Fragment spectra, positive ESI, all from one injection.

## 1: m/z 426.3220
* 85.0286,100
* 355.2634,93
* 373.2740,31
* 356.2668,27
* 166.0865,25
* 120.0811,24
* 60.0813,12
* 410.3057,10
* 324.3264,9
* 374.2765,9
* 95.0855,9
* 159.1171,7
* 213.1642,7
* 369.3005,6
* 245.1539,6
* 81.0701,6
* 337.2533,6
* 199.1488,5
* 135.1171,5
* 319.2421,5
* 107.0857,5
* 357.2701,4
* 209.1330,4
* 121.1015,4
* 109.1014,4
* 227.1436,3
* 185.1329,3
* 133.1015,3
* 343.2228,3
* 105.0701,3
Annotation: Fragments: 373.2740 C24H37O3+, 355.2634 C24H35O2+, 85.0286 C4H5O2+. acylcarnitine; CAR 17:2;O; C24H43NO5; [M+H]+. Eluted at 341 s.

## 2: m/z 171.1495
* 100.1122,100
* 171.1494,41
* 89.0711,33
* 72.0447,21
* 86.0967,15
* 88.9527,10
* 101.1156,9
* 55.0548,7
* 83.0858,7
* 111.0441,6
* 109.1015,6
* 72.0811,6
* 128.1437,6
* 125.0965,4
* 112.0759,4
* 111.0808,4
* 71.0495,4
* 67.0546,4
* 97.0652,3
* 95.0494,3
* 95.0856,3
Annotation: Fragments: 100.1122 C6H14N+, 89.0711 C3H9N2O+, 72.0447 C3H6NO+. Ion C9H19N2O+, likely [M+H]+ of C9H18N2O; structure open. Eluted at 351 s.
Structure candidates for C9H18N2O [M+H]+, most likely first: 3-amino-N-cyclohexylpropanamide, NCCC(=O)NC1CCCCC1, p=4%; 1-Cyclohexyl-3-ethylurea, CCNC(=O)NC1CCCCC1, p=4%; 2-amino-N-cyclohexylpropanamide, CC(N)C(=O)NC1CCCCC1, p=3%; other, p=89%

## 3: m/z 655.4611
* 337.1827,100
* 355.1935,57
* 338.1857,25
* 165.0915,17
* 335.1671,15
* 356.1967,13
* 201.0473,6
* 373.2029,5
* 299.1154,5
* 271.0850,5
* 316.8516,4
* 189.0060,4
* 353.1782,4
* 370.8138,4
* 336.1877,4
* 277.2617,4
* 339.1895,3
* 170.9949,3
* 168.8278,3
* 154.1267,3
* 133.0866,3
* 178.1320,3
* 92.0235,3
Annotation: Not annotated. Eluted at 356 s.

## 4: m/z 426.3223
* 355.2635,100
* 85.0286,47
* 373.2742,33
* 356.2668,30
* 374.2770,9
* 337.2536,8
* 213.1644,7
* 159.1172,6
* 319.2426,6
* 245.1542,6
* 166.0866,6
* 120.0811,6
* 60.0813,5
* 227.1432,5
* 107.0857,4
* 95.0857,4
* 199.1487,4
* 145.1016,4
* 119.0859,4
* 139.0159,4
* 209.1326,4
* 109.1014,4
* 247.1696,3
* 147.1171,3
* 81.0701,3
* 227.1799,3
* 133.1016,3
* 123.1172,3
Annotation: Fragments: 373.2742 C24H37O3+, 355.2635 C24H35O2+, 85.0286 C4H5O2+. Lipid: CAR 17:2;O (C24H43NO5, [M+H]+). Eluted at 331 s.

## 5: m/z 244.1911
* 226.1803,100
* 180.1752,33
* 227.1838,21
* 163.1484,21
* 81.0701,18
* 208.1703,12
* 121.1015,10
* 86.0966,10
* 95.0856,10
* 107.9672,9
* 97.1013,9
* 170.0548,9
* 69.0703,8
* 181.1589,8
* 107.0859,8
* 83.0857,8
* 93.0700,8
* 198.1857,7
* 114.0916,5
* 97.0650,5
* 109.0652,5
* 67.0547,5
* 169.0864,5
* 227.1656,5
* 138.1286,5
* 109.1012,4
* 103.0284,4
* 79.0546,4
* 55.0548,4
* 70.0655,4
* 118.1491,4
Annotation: Ion C13H26NO3+, likely [M+H]+ of C13H25NO3; structure open. Likely class: Fatty Acyls. Eluted at 366 s.
Structure candidates for C13H25NO3 [M+H]+, most likely first: 13-amino-13-oxotridecanoic acid, NC(=O)CCCCCCCCCCCC(=O)O (in silico), p=21%; other, p=79%

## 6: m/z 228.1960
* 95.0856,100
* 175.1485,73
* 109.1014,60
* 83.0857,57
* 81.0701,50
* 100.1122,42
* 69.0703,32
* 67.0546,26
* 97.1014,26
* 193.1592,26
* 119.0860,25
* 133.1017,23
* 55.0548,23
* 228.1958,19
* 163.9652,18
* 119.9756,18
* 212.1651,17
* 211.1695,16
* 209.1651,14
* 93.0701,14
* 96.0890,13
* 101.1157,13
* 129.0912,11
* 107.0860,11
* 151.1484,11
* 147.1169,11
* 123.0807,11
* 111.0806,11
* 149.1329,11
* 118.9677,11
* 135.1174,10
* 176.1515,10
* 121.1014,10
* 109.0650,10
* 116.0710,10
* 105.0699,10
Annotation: The ion is C13H26NO2+. Likely class: Fatty Acyls. Eluted at 337 s.

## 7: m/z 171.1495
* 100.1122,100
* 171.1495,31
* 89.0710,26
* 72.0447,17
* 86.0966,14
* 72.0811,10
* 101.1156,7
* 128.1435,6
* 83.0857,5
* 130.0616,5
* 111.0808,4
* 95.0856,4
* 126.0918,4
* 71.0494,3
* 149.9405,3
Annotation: Peaks explained: 128.1435 C8H18N+, 100.1122 C6H14N+, 89.0710 C3H9N2O+, 86.0966 C5H12N+, 72.0811 C4H10N+, 72.0447 C3H6NO+. Ion C9H19N2O+, likely [M+H]+ of C9H18N2O; structure open. Eluted at 382 s.
Structure candidates for C9H18N2O [M+H]+, most likely first: 3-amino-N-cyclohexylpropanamide, NCCC(=O)NC1CCCCC1, p=4%; 1-Cyclohexyl-3-ethylurea, CCNC(=O)NC1CCCCC1, p=4%; 2-amino-N-cyclohexylpropanamide, CC(N)C(=O)NC1CCCCC1, p=3%; other, p=89%

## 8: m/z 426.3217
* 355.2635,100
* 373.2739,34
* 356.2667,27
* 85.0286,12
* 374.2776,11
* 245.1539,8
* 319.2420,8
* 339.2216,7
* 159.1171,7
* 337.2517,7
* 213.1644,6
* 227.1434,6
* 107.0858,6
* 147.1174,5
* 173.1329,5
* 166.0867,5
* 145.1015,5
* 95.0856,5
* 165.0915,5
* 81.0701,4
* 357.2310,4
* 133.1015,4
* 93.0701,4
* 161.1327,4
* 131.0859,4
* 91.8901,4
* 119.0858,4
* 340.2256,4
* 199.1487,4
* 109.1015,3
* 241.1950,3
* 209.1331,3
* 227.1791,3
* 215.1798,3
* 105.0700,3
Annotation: Main product ions: 373.2739 C24H37O3+, 355.2635 C24H35O2+, 227.1434 C16H19O+, 213.1644 C16H21+, 159.1171 C12H15+, 107.0858 C8H11+. Level 3: C24H40O5 | [M+NH4]+ | cholic acid or isomer | CC(CCC(=O)O)C1CCC2C3C(O)CC4CC(O)CCC4(C)C3CC(O)C12C. (Lipids and lipid-like molecules / Steroids and steroid derivatives). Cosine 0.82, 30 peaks. Eluted at 353 s.

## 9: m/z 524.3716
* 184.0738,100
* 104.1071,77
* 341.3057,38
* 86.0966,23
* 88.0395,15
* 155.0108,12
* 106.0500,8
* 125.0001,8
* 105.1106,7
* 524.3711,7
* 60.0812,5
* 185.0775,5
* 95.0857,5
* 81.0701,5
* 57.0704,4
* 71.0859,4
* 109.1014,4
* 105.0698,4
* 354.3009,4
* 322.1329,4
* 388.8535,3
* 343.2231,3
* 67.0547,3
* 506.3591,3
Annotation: lysophosphatidylcholine; LPC 18:0; C26H54NO7P; [M+H]+. Eluted at 366 s.

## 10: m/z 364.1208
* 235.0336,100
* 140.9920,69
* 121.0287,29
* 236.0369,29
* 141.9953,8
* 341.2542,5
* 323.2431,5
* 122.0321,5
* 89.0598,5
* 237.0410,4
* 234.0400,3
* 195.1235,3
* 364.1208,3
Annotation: Not annotated. Eluted at 361 s.

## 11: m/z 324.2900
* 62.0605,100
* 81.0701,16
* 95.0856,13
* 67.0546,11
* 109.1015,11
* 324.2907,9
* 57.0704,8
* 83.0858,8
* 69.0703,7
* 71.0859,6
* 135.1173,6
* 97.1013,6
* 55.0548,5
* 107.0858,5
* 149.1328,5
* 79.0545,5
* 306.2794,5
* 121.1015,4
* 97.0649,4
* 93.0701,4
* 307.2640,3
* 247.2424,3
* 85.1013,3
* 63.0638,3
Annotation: [M+H]+ of NAE 18:2, C20H37NO2. Eluted at 364 s.

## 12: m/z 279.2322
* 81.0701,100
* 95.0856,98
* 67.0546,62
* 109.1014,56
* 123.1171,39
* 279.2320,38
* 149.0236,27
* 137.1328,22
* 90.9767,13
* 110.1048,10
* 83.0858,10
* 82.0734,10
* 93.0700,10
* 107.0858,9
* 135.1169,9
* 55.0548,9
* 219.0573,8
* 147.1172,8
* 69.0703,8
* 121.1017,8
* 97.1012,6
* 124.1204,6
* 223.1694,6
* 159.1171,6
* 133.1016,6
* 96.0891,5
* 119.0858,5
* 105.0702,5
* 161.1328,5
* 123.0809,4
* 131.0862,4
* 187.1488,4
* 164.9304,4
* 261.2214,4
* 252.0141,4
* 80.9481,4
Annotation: Peaks explained: 137.1328 C10H17+, 123.1171 C9H15+, 109.1014 C8H13+, 95.0856 C7H11+, 81.0701 C6H9+, 67.0546 C5H7+. The ion is C18H31O2+. Likely class: Fatty Acyls. Eluted at 379 s.

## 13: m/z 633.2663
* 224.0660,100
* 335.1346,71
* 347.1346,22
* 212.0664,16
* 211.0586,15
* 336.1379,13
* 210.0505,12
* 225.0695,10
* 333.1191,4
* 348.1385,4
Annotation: No confident match or formula. Eluted at 352 s.

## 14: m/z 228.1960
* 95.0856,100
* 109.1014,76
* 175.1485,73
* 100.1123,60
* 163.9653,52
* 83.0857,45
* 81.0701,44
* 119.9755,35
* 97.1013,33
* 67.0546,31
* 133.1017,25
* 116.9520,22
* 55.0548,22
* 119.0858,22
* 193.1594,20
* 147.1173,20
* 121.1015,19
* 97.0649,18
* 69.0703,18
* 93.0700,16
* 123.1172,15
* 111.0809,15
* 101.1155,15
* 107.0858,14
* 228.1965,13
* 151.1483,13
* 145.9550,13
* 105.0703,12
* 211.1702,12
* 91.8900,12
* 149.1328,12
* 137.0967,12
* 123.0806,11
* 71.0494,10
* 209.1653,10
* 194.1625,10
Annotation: The ion is C13H26NO2+. Eluted at 362 s.

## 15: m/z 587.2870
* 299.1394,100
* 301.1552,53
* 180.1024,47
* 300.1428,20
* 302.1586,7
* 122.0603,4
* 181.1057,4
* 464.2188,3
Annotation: Ion C33H39N4O6+, likely [M+H]+ of C33H38N4O6; structure open. Likely class: Tetrapyrroles and derivatives. Eluted at 349 s.
Structure candidates for C33H38N4O6 [M+H]+, most likely first: C=CC1=C(C)C(=Cc2[nH]c(Cc3[nH]c(CC4NC(=O)C(C)=C4C=C)c(C)c3CCC(=O)O)c(CCC(=O)O)c2C)NC1=O, p=44%; other, p=56%

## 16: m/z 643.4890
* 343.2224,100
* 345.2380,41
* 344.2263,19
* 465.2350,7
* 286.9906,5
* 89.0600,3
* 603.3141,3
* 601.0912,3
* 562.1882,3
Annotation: Unassigned. Eluted at 365 s.

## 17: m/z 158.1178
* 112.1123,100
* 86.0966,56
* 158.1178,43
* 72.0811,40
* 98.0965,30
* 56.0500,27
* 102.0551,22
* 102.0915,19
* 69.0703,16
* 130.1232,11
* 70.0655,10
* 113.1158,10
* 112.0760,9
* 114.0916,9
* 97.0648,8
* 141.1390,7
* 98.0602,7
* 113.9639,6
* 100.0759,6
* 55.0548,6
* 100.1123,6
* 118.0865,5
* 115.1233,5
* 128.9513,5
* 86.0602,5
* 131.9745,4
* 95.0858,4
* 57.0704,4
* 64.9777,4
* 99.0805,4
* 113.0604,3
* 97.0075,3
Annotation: Fragment formulas: 112.1123 C7H14N+, 98.0965 C6H12N+, 86.0966 C5H12N+, 72.0811 C4H10N+. Ion C8H16NO2+, likely [M+H]+ of C8H15NO2; structure open. Eluted at 337 s.
Structure candidates for C8H15NO2 [M+H]+, most likely first: 2-(ethenylamino)-4-methylpentanoic acid, C=CNC(CC(C)C)C(=O)O, p=12%; 2-methyl-4-(2-methylpropyl)-1,3-oxazolidin-5-one, CC(C)CC1NC(C)OC1=O, p=4%; other, p=84%

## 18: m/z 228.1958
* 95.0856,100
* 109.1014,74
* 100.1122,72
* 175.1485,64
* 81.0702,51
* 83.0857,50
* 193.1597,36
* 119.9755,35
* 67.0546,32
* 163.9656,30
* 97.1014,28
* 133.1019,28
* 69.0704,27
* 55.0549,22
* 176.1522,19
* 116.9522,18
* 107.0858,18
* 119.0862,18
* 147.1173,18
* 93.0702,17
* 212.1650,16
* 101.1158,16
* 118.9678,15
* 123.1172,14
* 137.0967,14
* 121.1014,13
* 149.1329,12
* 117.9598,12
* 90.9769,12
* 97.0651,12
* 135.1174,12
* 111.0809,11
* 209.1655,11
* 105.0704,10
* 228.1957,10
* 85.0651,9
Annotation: The ion is C13H26NO2+. Eluted at 348 s.

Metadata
Organism: Homo sapiens
Acquired on: Q Exactive
Preparation in this study: Fecal samples analysed by untargeted LC-MS on a Q Exactive.
Clinical group: inflammatory bowel disease
Material: feces
Title: IBD Stool Samples Metabolomics
